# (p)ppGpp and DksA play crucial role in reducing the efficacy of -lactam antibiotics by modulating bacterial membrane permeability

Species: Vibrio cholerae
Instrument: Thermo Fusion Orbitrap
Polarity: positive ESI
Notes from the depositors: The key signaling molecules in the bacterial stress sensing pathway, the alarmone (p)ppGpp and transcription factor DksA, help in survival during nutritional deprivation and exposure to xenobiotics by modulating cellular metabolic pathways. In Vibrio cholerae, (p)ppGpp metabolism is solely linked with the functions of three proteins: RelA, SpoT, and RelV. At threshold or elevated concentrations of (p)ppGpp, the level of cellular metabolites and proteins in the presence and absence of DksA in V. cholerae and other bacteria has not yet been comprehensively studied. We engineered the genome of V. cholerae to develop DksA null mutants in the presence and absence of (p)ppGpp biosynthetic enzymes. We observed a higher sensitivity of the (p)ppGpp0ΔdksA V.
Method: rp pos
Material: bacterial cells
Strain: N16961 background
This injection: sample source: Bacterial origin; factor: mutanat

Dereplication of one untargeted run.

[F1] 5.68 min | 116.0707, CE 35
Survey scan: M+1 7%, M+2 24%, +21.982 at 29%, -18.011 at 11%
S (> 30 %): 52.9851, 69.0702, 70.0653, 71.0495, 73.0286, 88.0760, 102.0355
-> Composition C5H10NO2+; not identified further. Estimated probability 0.99.
Peaks:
70.0653 C4H8N+ (CH2O2 lost)
71.0495 C4H7O+ (CH3NO lost)
73.0286 C3H5O2+ (C2H5N lost)
88.0760 C4H10NO+ (CO lost)

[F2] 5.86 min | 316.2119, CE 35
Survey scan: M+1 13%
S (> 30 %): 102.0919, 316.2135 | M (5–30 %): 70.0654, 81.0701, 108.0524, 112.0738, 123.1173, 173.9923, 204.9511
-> Ion C16H30NO5+, likely [M+H]+ of C16H29NO5; structure open. Likely class: Fatty Acyls. Estimated probability 0.93.
Chance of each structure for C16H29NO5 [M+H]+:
COC(=O)CCC(=O)OCCN1C(C)(C)CC(O)CC1(C)C: 10%
CC1(C)CC(OC(=O)CCCC(=O)O)CC(C)(C)N1CCO (in silico): 4%
COC(=O)CCC(=O)OC1CC(C)(C)N(CCO)C(C)(C)C1 (in silico): 4%
none of these: 82%
Peaks:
70.0654 C4H8N+
81.0701 C6H9+
102.0919 C5H12NO+
123.1173 C9H15+
316.2135 C16H30NO5+ precursor

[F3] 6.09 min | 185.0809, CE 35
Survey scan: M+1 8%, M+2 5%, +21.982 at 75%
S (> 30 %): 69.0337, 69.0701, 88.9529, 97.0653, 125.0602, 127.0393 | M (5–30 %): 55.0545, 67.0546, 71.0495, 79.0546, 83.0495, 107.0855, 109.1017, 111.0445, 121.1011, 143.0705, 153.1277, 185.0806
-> Composition C9H13O4+; not identified further. Estimated probability 1.00.
Peaks:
55.0545 C4H7+
67.0546 C5H7+
69.0337 C4H5O+
69.0701 C5H9+
71.0495 C4H7O+
79.0546 C6H7+
83.0495 C5H7O+
97.0653 C6H9O+ (C3H4O3 lost)
107.0855 C8H11+ (CH2O4 lost)
111.0445 C6H7O2+ (C3H6O2 lost)
125.0602 C7H9O2+ (C2H4O2 lost)
127.0393 C6H7O3+ (C3H6O lost)
143.0705 C7H11O3+ (C2H2O lost)
185.0806 C9H13O4+ precursor
